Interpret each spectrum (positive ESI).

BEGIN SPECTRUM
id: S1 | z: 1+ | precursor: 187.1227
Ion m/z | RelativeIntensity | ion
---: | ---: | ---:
86.0965 | 4 | 
88.0216 | 2 | 
88.1120 | 3 | 
91.0542 | 14 | C7H7+ loss of C5H8N2
95.0603 | 1 | 
96.0681 | 3 | 
109.0760 | 6 | C6H9N2+ loss of C6H6
118.0650 | 23 | C8H8N+ loss of C4H7N
144.0807 | 1 | C10H10N+ loss of C2H5N
146.0966 | 1 | 
159.0910 | 2 | C10H11N2+ loss of C2H4
160.0755 | 1 | 
170.0955 | 1 | 
187.1227 | 100 | C12H15N2+ precursor
END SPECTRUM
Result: The ion is C12H15N2+. (p = 0.99). It comes off at 126 s.

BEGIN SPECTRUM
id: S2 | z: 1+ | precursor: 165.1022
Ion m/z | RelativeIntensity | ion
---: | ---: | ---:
95.0604 | 2 | 
96.0808 | 2 | 
105.0699 | 70 | C8H9+ loss of CH4N2O
106.0651 | 2 | 
109.0761 | 4 | C6H9N2+ loss of C3H4O
120.0808 | 10 | C8H10N+ loss of CH3NO
122.0964 | 9 | C8H12N+ loss of HNCO
123.0553 | 6 | C6H7N2O+ loss of C3H6
123.0916 | 3 | C7H11N2+ loss of C2H2O
124.0756 | 3 | C7H10NO+ loss of C2H3N
137.1068 | 4 | C8H13N2+ loss of CO
147.0916 | 2 | 
148.0756 | 5 | C9H10NO+ loss of NH3
165.1022 | 100 | C9H13N2O+ precursor
END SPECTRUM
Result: The ion is C9H13N2O+. (p = 0.99). It comes off at 127 s.

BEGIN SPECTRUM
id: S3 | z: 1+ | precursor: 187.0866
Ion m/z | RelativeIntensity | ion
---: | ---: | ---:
86.0964 | 1 | 
88.0215 | 1 | 
88.1121 | 1 | 
91.0541 | 8 | C7H7+ loss of C4H4N2O
96.0679 | 1 | 
109.0759 | 1 | 
118.0650 | 17 | C8H8N+ loss of C3H3NO
144.0807 | 1 | C10H10N+ loss of HNCO
159.0913 | 2 | C10H11N2+ loss of CO
160.0750 | 1 | 
187.0863 | 100 | C11H11N2O+ precursor
END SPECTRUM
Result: Ion C11H11N2O+, likely [M+H]+ of C11H10N2O; structure open. (p = 0.74). It comes off at 127 s.
Ranked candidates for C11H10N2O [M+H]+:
4-benzylidene-2-methyl-1H-imidazol-5-one, CC1=NC(=Cc2ccccc2)C(=O)N1 0.42
2-methyl-3H-cycloocta[d]pyrimidin-4-one, Cc1nc2c(c(=O)[nH]1)C=CC=CC=C2 0.04
other 0.54

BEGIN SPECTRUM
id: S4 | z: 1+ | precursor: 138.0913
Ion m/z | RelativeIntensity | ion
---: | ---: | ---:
79.0544 | 1 | C6H7+ loss of C2H5NO
82.0288 | 2 | C4H4NO+ loss of C4H8
82.0652 | 3 | C5H8N+ loss of C3H4O
93.0699 | 7 | C7H9+ loss of CH3NO
95.0731 | 1 | 
95.0855 | 7 | C7H11+ loss of HNCO
96.0444 | 5 | C5H6NO+ loss of C3H6
96.0807 | 26 | C6H10N+ loss of C2H2O
97.0520 | 1 | 
110.0600 | 4 | C6H8NO+ loss of C2H4
110.0964 | 12 | C7H12N+ loss of CO
120.0807 | 7 | C8H10N+ loss of H2O
121.0648 | 3 | C8H9O+ loss of NH3
138.0913 | 100 | C8H12NO+ precursor
END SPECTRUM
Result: The ion is C8H12NO+. (p = 1.00). It comes off at 132 s.
Ranked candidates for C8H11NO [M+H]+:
1-prop-2-enyl-3,4-dihydropyridin-2-one, C=CCN1C=CCCC1=O 0.06
5-methylidene-1-prop-2-enylpyrrolidin-2-one, C=CCN1C(=C)CCC1=O 0.05
other 0.89

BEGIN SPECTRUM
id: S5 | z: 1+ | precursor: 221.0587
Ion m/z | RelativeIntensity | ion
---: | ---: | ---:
107.0602 | 1 | 
108.0680 | 4 | 
169.0632 | 1 | 
185.0820 | 14 | C10H9N4+ loss of HCl
186.0898 | 40 | C10H10N4+•
221.0587 | 100 | C10H10ClN4+ precursor
END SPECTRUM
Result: Ion C10H10ClN4+, likely [M+H]+ of C10H9ClN4; structure open. (p = 0.98). It comes off at 136 s.
Ranked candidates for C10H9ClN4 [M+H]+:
4-N-(6-chloropyridazin-3-yl)benzene-1,4-diamine, Nc1ccc(Nc2ccc(Cl)nn2)cc1 0.23
4-N-(5-chloropyrimidin-2-yl)benzene-1,4-diamine, Nc1ccc(Nc2ncc(Cl)cn2)cc1 0.04
Nc1ccc(Nc2nccc(Cl)n2)cc1 (in silico) 0.03
other 0.70

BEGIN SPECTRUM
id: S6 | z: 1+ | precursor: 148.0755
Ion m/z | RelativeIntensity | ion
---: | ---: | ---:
103.0541 | 14 | C8H7+ loss of CH3NO
105.0698 | 5 | C8H9+ loss of HNCO
131.0490 | 100 | C9H7O+ loss of NH3
148.0756 | 40 | C9H10NO+ precursor
END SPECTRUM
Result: The ion is C9H10NO+. Class: Cinnamic acids and derivatives. (p = 1.00). It comes off at 139 s.

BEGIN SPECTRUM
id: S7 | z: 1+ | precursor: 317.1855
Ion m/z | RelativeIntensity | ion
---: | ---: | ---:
86.0965 | 8 | C5H12N+
102.0913 | 4 | C5H12NO+
107.0854 | 3 | C8H11+
120.0808 | 4 | C8H10N+
129.0545 | 6 | C6H9O3+
135.0803 | 7 | C9H11O+
136.0839 | 11 | 
147.0650 | 3 | 
165.0756 | 6 | 
203.1065 | 4 | C13H15O2+
231.1023 | 6 | C14H15O3+ loss of C4H10N2
248.1278 | 24 | C14H18NO3+ loss of C4H7N
299.1760 | 3 | C18H23N2O2+ loss of H2O
317.1866 | 100 | C18H25N2O3+ precursor
END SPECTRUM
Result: Ion C18H25N2O3+, likely [M+H]+ of C18H24N2O3; structure open. (p = 0.77). It comes off at 146 s.

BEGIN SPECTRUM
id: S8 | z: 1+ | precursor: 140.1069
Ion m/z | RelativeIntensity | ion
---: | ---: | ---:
81.0700 | 4 | C6H9+ loss of C2H5NO
84.0445 | 18 | C4H6NO+ loss of C4H8
84.0810 | 1 | C5H10N+ loss of C3H4O
95.0856 | 18 | C7H11+ loss of CH3NO
97.0522 | 1 | 
97.1012 | 3 | C7H13+ loss of HNCO
98.0601 | 8 | C5H8NO+ loss of C3H6
98.0965 | 6 | C6H12N+ loss of C2H2O
112.0757 | 1 | C6H10NO+ loss of C2H4
112.1120 | 1 | C7H14N+ loss of CO
116.9720 | 1 | 
122.0965 | 3 | C8H12N+ loss of H2O
123.0805 | 8 | C8H11O+ loss of NH3
140.1070 | 100 | C8H14NO+ precursor
END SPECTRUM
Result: The ion is C8H14NO+. (p = 1.00). It comes off at 148 s.

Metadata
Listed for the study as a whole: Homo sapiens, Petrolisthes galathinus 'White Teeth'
Instrument: Q Exactive
Study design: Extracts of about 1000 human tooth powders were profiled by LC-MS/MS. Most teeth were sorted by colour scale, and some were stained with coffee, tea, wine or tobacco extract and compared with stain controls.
Extract: methanol-water (1:1)
Method: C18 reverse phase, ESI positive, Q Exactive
Study: phase2 1000 teeth
Accession: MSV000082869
